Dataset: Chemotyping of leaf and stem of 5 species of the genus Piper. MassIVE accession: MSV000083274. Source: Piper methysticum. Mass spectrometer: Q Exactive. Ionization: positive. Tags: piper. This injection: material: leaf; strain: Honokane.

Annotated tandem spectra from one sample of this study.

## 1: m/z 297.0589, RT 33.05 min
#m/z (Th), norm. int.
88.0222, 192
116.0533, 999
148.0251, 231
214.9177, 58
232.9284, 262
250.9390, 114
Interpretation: Tentative: Disulfiram (C10H20N2S4, [M+H]+), CCN(CC)C(=S)SSC(=S)N(CC)CC, or a close isomer.

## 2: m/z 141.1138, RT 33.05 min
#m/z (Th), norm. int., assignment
58.0659, 37, C3H8N+ (loss of C3H5N3)
71.0611, 29, C3H7N2+ (loss of C3H6N2)
85.0767, 145, C4H9N2+ (loss of C2H4N2)
98.0718, 119, C4H8N3+ (loss of C2H5N)
100.1127, 26, 
112.0873, 338, C5H10N3+ (loss of CH3N)
116.9723, 21, 
141.1136, 999, C6H13N4+ precursor
Interpretation: [M+H]+ of Methenamine (C6H12N4); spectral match. C1N2CN3CN1CN(C2)C3

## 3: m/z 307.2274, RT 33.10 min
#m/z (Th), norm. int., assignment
67.0550, 164, C5H7+
69.0706, 275, C5H9+
79.0548, 105, C6H7+
81.0705, 343, C6H9+
90.9771, 163, 
91.0548, 121, C7H7+
93.0705, 190, C7H9+
95.0498, 214, C6H7O+
95.0861, 340, C7H11+
97.0653, 272, C6H9O+
105.0703, 228, C8H9+
107.0858, 151, C8H11+
109.1019, 161, C8H13+
119.0860, 226, C9H11+
121.1016, 202, C9H13+
123.0807, 170, C8H11O+
131.0858, 155, C10H11+
133.1014, 292, C10H13+
135.1172, 105, C10H15+
145.1013, 149, C11H13+
147.1167, 263, C11H15+
149.0961, 128, C10H13O+
159.1171, 129, C12H15+
173.1326, 146, C13H17+
257.1903, 158, C18H25O+ (loss of CH6O2)
275.2008, 999, C18H27O2+ (loss of CH4O)
289.2168, 229, C19H29O2+ (loss of H2O)
307.2273, 473, C19H31O3+ precursor
Interpretation: Composition C19H31O3+; not identified further.
Ranked candidates for C19H30O3 [M+H]+: CCC=CCC1C(=O)C=CC1CCCCCCCC(=O)OC: 10% | something else: 90%

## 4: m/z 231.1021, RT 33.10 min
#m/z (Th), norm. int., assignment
55.0187, 46, C3H3O+
91.0548, 64, C7H7+ benzyl/tropylium
115.0547, 999, C9H7+
129.0701, 175, C10H9+
143.0857, 61, C11H11+ (loss of C3H4O3)
153.0701, 322, C12H9+ (loss of C2H6O3)
155.0857, 287, C12H11+ (loss of C2H4O3)
157.0650, 75, C11H9O+ (loss of C3H6O2)
170.0728, 63, 
171.0807, 132, C12H11O+ (loss of C2H4O2)
181.0650, 281, C13H9O+ (loss of CH6O2)
185.0964, 562, C13H13O+ (loss of CH2O2)
187.1121, 49, C13H15O+ (loss of CO2)
199.0756, 150, C13H11O2+ (loss of CH4O)
213.0911, 195, C14H13O2+ (loss of H2O)
231.1024, 168, C14H15O3+ precursor
Interpretation: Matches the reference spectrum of Kawain. Formula C14H14O3, ion [M+H]+, structure c1(C=CC2CC(OC)=CC(=O)O2)ccccc1.

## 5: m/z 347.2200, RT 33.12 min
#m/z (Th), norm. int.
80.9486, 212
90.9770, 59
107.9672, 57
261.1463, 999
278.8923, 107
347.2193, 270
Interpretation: No confident match or formula.

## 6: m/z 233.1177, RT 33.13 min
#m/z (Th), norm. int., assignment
91.0548, 297, C7H7+ benzyl/tropylium
117.0703, 885, C9H9+
129.0702, 89, C10H9+
155.0858, 237, C12H11+ (loss of C2H6O3)
159.0808, 92, C11H11O+ (loss of C3H6O2)
183.0811, 106, C13H11O+ (loss of CH6O2)
187.1121, 999, C13H15O+ (loss of CH2O2)
201.0919, 40, C13H13O2+ (loss of CH4O)
215.1071, 200, C14H15O2+ (loss of H2O)
233.1176, 419, C14H17O3+ precursor
Interpretation: Dihydrokavain, C14H16O3, [M+H]+, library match (level 2). SMILES COC1=CC(=O)OC(CCc2ccccc2)C1

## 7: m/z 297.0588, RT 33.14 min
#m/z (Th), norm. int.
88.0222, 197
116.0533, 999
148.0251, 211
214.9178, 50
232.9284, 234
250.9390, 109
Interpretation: Putatively Disulfiram (C10H20N2S4, [M+H]+): CCN(CC)C(=S)SSC(=S)N(CC)CC

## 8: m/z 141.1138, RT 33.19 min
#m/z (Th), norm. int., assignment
58.0659, 24, C3H8N+ (loss of C3H5N3)
71.0610, 31, C3H7N2+ (loss of C3H6N2)
85.0767, 158, C4H9N2+ (loss of C2H4N2)
98.0719, 114, C4H8N3+ (loss of C2H5N)
100.1126, 23, 
112.0874, 330, C5H10N3+ (loss of CH3N)
116.9722, 25, 
141.1137, 999, C6H13N4+ precursor
Interpretation: Putatively Methenamine (C6H12N4, [M+H]+): C1N2CN3CN1CN(C3)C2

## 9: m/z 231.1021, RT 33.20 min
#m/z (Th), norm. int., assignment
55.0187, 49, C3H3O+
91.0549, 59, C7H7+ benzyl/tropylium
115.0547, 999, C9H7+
129.0702, 153, C10H9+
143.0857, 45, C11H11+ (loss of C3H4O3)
153.0700, 304, C12H9+ (loss of C2H6O3)
155.0857, 262, C12H11+ (loss of C2H4O3)
157.0651, 72, C11H9O+ (loss of C3H6O2)
170.0730, 63, 
171.0807, 140, C12H11O+ (loss of C2H4O2)
181.0650, 315, C13H9O+ (loss of CH6O2)
185.0964, 573, C13H13O+ (loss of CH2O2)
187.1119, 45, C13H15O+ (loss of CO2)
199.0758, 163, C13H11O2+ (loss of CH4O)
213.0914, 187, C14H13O2+ (loss of H2O)
231.1028, 138, C14H15O3+ precursor
Interpretation: C14H14O3, seen as [M+H]+. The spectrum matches Kawain, COC1=CC(=O)OC(C=Cc2ccccc2)C1 (MSI level 2).

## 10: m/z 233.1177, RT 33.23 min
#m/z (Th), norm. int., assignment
91.0548, 313, C7H7+ benzyl/tropylium
117.0703, 929, C9H9+
129.0703, 95, C10H9+
155.0858, 277, C12H11+ (loss of C2H6O3)
159.0807, 85, C11H11O+ (loss of C3H6O2)
173.0963, 47, C12H13O+ (loss of C2H4O2)
183.0809, 132, C13H11O+ (loss of CH6O2)
187.1121, 999, C13H15O+ (loss of CH2O2)
201.0917, 44, C13H13O2+ (loss of CH4O)
215.1072, 197, C14H15O2+ (loss of H2O)
233.1176, 405, C14H17O3+ precursor
Interpretation: C14H16O3, seen as [M+H]+. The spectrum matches Dihydrokavain, COC1=CC(=O)OC(CCc2ccccc2)C1 (MSI level 2).

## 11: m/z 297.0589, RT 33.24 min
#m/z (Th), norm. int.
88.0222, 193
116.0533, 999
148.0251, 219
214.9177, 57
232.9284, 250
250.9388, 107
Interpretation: Tentative: Disulfiram (C10H20N2S4, [M+H]+), CCN(CC)C(=S)SSC(=S)N(CC)CC, or a close isomer.

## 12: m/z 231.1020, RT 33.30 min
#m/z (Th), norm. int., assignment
55.0187, 49, C3H3O+
91.0549, 59, C7H7+ benzyl/tropylium
115.0546, 999, C9H7+
129.0702, 172, C10H9+
143.0861, 53, C11H11+ (loss of C3H4O3)
153.0701, 323, C12H9+ (loss of C2H6O3)
155.0857, 273, C12H11+ (loss of C2H4O3)
157.0652, 69, C11H9O+ (loss of C3H6O2)
170.0725, 49, 
171.0807, 127, C12H11O+ (loss of C2H4O2)
181.0649, 295, C13H9O+ (loss of CH6O2)
185.0964, 638, C13H13O+ (loss of CH2O2)
187.1120, 41, C13H15O+ (loss of CO2)
199.0755, 146, C13H11O2+ (loss of CH4O)
213.0914, 195, C14H13O2+ (loss of H2O)
231.1025, 155, C14H15O3+ precursor
Interpretation: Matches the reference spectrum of Kawain. Formula C14H14O3, ion [M+H]+, structure COC1=CC(=O)OC(C=Cc2ccccc2)C1.

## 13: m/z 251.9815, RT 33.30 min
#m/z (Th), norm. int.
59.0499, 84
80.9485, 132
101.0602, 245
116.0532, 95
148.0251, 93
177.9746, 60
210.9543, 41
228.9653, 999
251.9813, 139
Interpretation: Not annotated.

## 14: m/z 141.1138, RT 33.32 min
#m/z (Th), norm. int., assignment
58.0659, 24, C3H8N+ (loss of C3H5N3)
71.0612, 30, C3H7N2+ (loss of C3H6N2)
85.0767, 138, C4H9N2+ (loss of C2H4N2)
98.0719, 124, C4H8N3+ (loss of C2H5N)
100.1126, 22, 
112.0874, 335, C5H10N3+ (loss of CH3N)
116.9722, 25, 
141.1137, 999, C6H13N4+ precursor
Interpretation: Neutral formula C6H12N4 ([M+H]+); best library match Methenamine, SMILES C1N2CN3CN1CN(C2)C3.

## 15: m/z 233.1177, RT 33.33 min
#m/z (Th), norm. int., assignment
91.0549, 272, C7H7+ benzyl/tropylium
100.0763, 47, 
105.0704, 45, C8H9+ from *CCc1ccccc1
115.0547, 43, C9H7+
117.0703, 797, C9H9+
129.0703, 85, C10H9+
155.0858, 224, C12H11+ (loss of C2H6O3)
159.0806, 81, C11H11O+ (loss of C3H6O2)
173.0960, 45, C12H13O+ (loss of C2H4O2)
183.0810, 107, C13H11O+ (loss of CH6O2)
187.1121, 999, C13H15O+ (loss of CH2O2)
201.0917, 49, C13H13O2+ (loss of CH4O)
215.1071, 179, C14H15O2+ (loss of H2O)
233.1176, 430, C14H17O3+ precursor
Interpretation: C14H16O3, seen as [M+H]+. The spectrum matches Dihydrokavain, COC1=CC(=O)OC(CCc2ccccc2)C1 (MSI level 2).

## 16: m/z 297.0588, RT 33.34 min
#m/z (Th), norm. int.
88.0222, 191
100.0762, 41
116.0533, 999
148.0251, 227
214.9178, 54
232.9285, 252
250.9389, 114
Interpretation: Formula C10H20N2S4, ion [M+H]+. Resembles Disulfiram (CCN(CC)C(=S)SSC(=S)N(CC)CC) but not peak for peak; possibly an isomer.

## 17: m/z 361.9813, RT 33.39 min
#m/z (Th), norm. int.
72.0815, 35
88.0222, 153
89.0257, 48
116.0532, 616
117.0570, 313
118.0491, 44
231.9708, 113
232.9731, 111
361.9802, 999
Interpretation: No annotation.

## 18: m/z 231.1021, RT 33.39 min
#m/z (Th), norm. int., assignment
55.0187, 44, C3H3O+
91.0548, 62, C7H7+ benzyl/tropylium
115.0547, 999, C9H7+
129.0702, 156, C10H9+
143.0856, 47, C11H11+ (loss of C3H4O3)
153.0701, 328, C12H9+ (loss of C2H6O3)
155.0857, 282, C12H11+ (loss of C2H4O3)
157.0651, 60, C11H9O+ (loss of C3H6O2)
170.0728, 69, 
171.0807, 138, C12H11O+ (loss of C2H4O2)
181.0651, 293, C13H9O+ (loss of CH6O2)
185.0964, 596, C13H13O+ (loss of CH2O2)
199.0757, 147, C13H11O2+ (loss of CH4O)
213.0914, 181, C14H13O2+ (loss of H2O)
231.1026, 157, C14H15O3+ precursor
Interpretation: C14H14O3, seen as [M+H]+. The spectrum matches Kawain, COC1=CC(=O)OC(C=Cc2ccccc2)C1 (MSI level 2).

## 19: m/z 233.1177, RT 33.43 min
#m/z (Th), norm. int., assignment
91.0549, 287, C7H7+ benzyl/tropylium
117.0703, 862, C9H9+
129.0701, 87, C10H9+
155.0858, 244, C12H11+ (loss of C2H6O3)
159.0807, 95, C11H11O+ (loss of C3H6O2)
173.0965, 41, C12H13O+ (loss of C2H4O2)
183.0808, 111, C13H11O+ (loss of CH6O2)
187.1121, 999, C13H15O+ (loss of CH2O2)
201.0916, 49, C13H13O2+ (loss of CH4O)
215.1070, 186, C14H15O2+ (loss of H2O)
233.1177, 420, C14H17O3+ precursor
Interpretation: [M+H]+, C14H16O3, COC1=CC(=O)OC(CCc2ccccc2)C1, Dihydrokavain [level 2]

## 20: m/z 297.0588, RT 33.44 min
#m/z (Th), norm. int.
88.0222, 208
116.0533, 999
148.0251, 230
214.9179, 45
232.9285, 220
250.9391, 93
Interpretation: C10H20N2S4, seen as [M+H]+. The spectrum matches Disulfiram, CCN(CC)C(=S)SSC(=S)N(CC)CC (MSI level 2).

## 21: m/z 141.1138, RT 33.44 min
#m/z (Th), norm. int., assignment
58.0660, 27, C3H8N+ (loss of C3H5N3)
71.0611, 39, C3H7N2+ (loss of C3H6N2)
85.0767, 151, C4H9N2+ (loss of C2H4N2)
98.0718, 137, C4H8N3+ (loss of C2H5N)
100.1126, 25, 
112.0874, 350, C5H10N3+ (loss of CH3N)
116.9725, 28, 
141.1136, 999, C6H13N4+ precursor
Interpretation: [M+H]+, C6H12N4, C1N2CN3CN1CN(C2)C3, Methenamine [level 2]

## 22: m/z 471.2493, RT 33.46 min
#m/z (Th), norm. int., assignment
67.0550, 64, C5H7+
69.0706, 47, C5H9+
81.0705, 80, C6H9+
95.0859, 81, C7H11+
109.1017, 42, C8H13+
134.9820, 994, CH5NaO4P+
337.2739, 389, C21H37O3+
359.2563, 109, C21H36NaO3+
471.2489, 999, C22H41NaO7P+ precursor
Interpretation: Likely formula C22H41O7P ([M+Na]+, ion C22H41NaO7P+).
Ranked candidates for C22H41O7P [M+Na]+: CCCCCC=CCC=CCCCCCCCC(=O)OCC(O)COP(=O)(O)OC: 43% | CCCCCC=CCC=CCCCCCCCC(=O)OC(CO)COP(=O)(O)OC (in silico): 6% | something else: 51%
